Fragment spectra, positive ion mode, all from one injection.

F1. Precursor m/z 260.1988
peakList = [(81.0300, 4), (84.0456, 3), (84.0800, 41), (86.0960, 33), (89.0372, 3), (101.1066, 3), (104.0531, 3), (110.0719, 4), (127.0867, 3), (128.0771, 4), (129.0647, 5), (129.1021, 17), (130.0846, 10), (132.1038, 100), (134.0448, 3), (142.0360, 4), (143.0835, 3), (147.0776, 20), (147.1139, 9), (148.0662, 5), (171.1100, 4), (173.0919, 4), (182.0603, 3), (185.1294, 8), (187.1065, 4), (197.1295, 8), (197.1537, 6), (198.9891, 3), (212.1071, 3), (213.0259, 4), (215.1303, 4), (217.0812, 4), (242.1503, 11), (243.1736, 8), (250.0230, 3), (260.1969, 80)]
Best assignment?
C12H26N3O3+; most likely C12H25N3O3 as [M+H]+. No structure assigned. Class: Carboxylic acids and derivatives. RT 30 s.
Fragment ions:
  260.1969: C12H26N3O3+ (precursor)
  243.1736: C12H23N2O3+ (loss of NH3)
  197.1295: C10H17N2O2+ (loss of C2H9NO)
  185.1294: C9H17N2O2+ (loss of C3H9NO)
  173.0919: C7H13N2O3+ (loss of C5H13N)
  147.1139: C6H15N2O2+
  147.0776: C5H11N2O3+
  132.1038: C6H14NO2+
  129.1021: C6H13N2O+
  110.0719: C5H8N3+
  86.0960: C5H12N+
  84.0800: C5H10N+

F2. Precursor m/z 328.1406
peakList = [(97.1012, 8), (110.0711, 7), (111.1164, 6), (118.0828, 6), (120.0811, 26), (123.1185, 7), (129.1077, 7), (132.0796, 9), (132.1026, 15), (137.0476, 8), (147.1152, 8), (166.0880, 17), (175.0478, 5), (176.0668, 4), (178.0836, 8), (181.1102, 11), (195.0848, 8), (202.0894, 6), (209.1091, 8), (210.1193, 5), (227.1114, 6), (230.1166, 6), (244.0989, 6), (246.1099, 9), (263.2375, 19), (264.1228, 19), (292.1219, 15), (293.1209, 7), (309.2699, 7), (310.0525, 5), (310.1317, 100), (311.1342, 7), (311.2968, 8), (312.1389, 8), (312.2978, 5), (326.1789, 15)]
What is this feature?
C15H22NO7+; most likely C15H21NO7 as [M+H]+. No structure assigned. RT 32 s.
Fragment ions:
  310.1317: C15H20NO6+ (loss of H2O)
  292.1219: C15H18NO5+ (loss of 2 H2O)
  264.1228: C14H18NO4+ (loss of CH2O2 + H2O)
  244.0989: C14H14NO3+ (loss of CH8O4)
  166.0880: C9H12NO2+
  132.1026: C6H14NO2+
  123.1185: C9H15+
  120.0811: C8H10N+
  111.1164: C8H15+
  97.1012: C7H13+

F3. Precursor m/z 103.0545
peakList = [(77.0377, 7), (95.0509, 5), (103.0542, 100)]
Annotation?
The ion is C8H7+. RT 41 s.
Fragment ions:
  103.0542: C8H7+ (precursor)
  77.0377: C6H5+ (loss of C2H2)

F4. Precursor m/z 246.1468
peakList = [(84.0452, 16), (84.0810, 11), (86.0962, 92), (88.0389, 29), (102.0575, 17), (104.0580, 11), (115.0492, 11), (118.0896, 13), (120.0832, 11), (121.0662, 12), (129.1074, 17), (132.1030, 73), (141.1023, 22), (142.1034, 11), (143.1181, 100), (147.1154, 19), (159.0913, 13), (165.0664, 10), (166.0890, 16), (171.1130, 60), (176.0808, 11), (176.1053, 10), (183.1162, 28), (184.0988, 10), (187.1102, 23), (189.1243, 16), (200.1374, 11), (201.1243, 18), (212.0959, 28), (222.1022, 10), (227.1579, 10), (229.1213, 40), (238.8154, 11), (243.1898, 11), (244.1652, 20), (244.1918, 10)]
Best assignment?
C10H20N3O4+; most likely C10H19N3O4 as [M+H]+. No structure assigned. RT 92 s.
Fragment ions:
  229.1213: C10H17N2O4+ (loss of NH3)
  201.1243: C9H17N2O3+ (loss of CH3NO)
  189.1243: C8H17N2O3+ (loss of C2H3NO)
  187.1102: C8H15N2O3+ (loss of C2H5NO)
  184.0988: C9H14NO3+ (loss of CH6N2O)
  171.1130: C8H15N2O2+ (loss of C2H5NO2)
  165.0664: C8H9N2O2+ (loss of C2H11NO2)
  143.1181: C7H15N2O+
  141.1023: C7H13N2O+
  132.1030: C6H14NO2+
  121.0662: C8H9O+
  88.0389: C3H6NO2+
  86.0962: C5H12N+
  84.0810: C5H10N+
  84.0452: C4H6NO+

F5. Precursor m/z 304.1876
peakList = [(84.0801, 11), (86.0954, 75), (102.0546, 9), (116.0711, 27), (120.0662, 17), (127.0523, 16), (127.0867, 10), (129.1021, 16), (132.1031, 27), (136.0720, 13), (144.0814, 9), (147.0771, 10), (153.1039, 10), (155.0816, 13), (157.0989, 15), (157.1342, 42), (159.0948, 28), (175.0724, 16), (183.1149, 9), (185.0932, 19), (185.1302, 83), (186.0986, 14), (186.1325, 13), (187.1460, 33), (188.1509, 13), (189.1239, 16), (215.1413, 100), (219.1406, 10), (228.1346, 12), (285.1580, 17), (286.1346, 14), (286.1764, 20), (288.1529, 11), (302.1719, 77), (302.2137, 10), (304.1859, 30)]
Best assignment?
C13H26N3O5+; most likely C13H25N3O5 as [M+H]+. No structure assigned. Class: Polypeptides. RT 98 s.
Fragment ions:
  304.1859: C13H26N3O5+ (precursor)
  286.1764: C13H24N3O4+ (loss of H2O)
  228.1346: C10H18N3O3+ (loss of C3H8O2)
  215.1413: C10H19N2O3+ (loss of C3H7NO2)
  189.1239: C8H17N2O3+
  187.1460: C9H19N2O2+
  185.1302: C9H17N2O2+
  185.0932: C8H13N2O3+
  183.1149: C9H15N2O2+
  175.0724: C6H11N2O4+
  157.1342: C8H17N2O+
  157.0989: C7H13N2O2+
  155.0816: C7H11N2O2+
  153.1039: C8H13N2O+
  147.0771: C5H11N2O3+
  144.0814: C10H10N+
  136.0720: C3H10N3O3+
  132.1031: C6H14NO2+
  129.1021: C6H13N2O+
  127.0867: C6H11N2O+
  120.0662: C4H10NO3+
  116.0711: C5H10NO2+
  102.0546: C4H8NO2+
  84.0801: C5H10N+

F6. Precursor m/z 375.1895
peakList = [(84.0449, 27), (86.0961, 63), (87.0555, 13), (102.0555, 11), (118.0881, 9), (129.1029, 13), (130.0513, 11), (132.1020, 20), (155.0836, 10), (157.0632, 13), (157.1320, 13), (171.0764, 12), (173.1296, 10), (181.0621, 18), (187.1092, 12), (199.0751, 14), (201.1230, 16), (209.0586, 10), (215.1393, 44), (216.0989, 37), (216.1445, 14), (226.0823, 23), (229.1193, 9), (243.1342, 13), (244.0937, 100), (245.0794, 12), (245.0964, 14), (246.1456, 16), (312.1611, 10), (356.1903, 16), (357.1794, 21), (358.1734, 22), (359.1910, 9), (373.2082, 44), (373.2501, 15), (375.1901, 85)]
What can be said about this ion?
C15H27N4O7+; most likely C15H26N4O7 as [M+H]+. No structure assigned. RT 105 s.
Fragment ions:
  375.1901: C15H27N4O7+ (precursor)
  357.1794: C15H25N4O6+ (loss of H2O)
  246.1456: C10H20N3O4+
  245.0794: C9H13N2O6+
  244.0937: C9H14N3O5+
  243.1342: C11H19N2O4+
  229.1193: C10H17N2O4+
  226.0823: C9H12N3O4+
  216.0989: C8H14N3O4+
  215.1393: C10H19N2O3+
  201.1230: C9H17N2O3+
  187.1092: C8H15N2O3+
  181.0621: C8H9N2O3+
  173.1296: C8H17N2O2+
  171.0764: C7H11N2O3+
  155.0836: C7H11N2O2+
  132.1020: C6H14NO2+
  130.0513: C5H8NO3+
  129.1029: C6H13N2O+
  118.0881: C5H12NO2+
  102.0555: C4H8NO2+
  87.0555: C3H7N2O+
  86.0961: C5H12N+
  84.0449: C4H6NO+

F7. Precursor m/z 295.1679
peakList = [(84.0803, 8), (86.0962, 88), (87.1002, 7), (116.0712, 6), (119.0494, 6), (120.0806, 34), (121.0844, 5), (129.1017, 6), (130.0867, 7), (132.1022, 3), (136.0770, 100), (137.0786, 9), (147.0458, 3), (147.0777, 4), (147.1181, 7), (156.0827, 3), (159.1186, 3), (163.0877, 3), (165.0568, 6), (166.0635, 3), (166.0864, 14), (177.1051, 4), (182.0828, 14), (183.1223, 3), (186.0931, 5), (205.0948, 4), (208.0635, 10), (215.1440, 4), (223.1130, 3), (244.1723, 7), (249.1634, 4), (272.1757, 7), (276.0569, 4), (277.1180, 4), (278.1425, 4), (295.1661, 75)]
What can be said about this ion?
H-Leu-Tyr-OH, CC(C)CC(N)C(=O)NC(Cc1ccc(O)cc1)C(=O)O or a close isomer (C15H22N2O4, [M+H]+). Class: Carboxylic acids and derivatives. RT 117 s.
Structure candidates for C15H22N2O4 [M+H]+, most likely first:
  H-Leu-Tyr-OH, CC(C)CC(N)C(=O)NC(Cc1ccc(O)cc1)C(=O)O 44%
  Ile-Tyr, CCC(C)C(N)C(=O)NC(Cc1ccc(O)cc1)C(=O)O 7%
  none of these 49%
Fragment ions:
  295.1661: C15H23N2O4+ (precursor)
  186.0931: C12H12NO+
  182.0828: C9H12NO3+
  166.0864: C9H12NO2+
  165.0568: C9H9O3+
  147.1181: C11H15+
  136.0770: C8H10NO+
  130.0867: C6H12NO2+
  129.1017: C6H13N2O+
  120.0806: C8H10N+
  119.0494: C8H7O+
  116.0712: C5H10NO2+
  86.0962: C5H12N+
  84.0803: C5H10N+

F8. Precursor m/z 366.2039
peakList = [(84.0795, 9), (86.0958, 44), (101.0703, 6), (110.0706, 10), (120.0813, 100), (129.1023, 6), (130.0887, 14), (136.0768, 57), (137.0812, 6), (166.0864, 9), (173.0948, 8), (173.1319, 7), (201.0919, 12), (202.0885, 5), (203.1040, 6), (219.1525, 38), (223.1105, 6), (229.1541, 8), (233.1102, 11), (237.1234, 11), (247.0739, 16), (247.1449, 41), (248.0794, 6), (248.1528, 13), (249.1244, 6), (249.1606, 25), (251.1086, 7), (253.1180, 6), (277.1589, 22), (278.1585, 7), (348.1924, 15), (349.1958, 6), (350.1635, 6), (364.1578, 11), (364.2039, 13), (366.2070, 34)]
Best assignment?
C18H28N3O5+; most likely C18H27N3O5 as [M+H]+. No structure assigned. Class: Polypeptides. RT 124 s.
Fragment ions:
  366.2070: C18H28N3O5+ (precursor)
  348.1924: C18H26N3O4+ (loss of H2O)
  253.1180: C12H17N2O4+
  251.1086: C17H15O2+
  249.1606: C14H21N2O2+
  249.1244: C13H17N2O3+
  247.1449: C14H19N2O2+
  237.1234: C12H17N2O3+
  233.1102: C16H13N2+
  229.1541: C11H21N2O3+
  223.1105: C11H15N2O3+
  203.1040: C8H15N2O4+
  202.0885: C12H12NO2+
  201.0919: C13H13O2+
  173.1319: C13H17+
  166.0864: C9H12NO2+
  136.0768: C8H10NO+
  129.1023: C6H13N2O+
  120.0813: C8H10N+
  110.0706: C5H8N3+
  101.0703: C4H9N2O+
  86.0958: C5H12N+

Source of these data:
Species: Mus musculus
MS platform: maXis
Preparation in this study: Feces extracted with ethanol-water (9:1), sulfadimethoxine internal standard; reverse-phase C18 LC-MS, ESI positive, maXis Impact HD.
Time: 11 months
Material: feces
Extract: ethanol-water (9:1)
Strain: C57Bl/6
Genotype: Cd8a knockout
Treatment: high-fat diet
Health: obese, CD8KO
Antibiotics: none
Method: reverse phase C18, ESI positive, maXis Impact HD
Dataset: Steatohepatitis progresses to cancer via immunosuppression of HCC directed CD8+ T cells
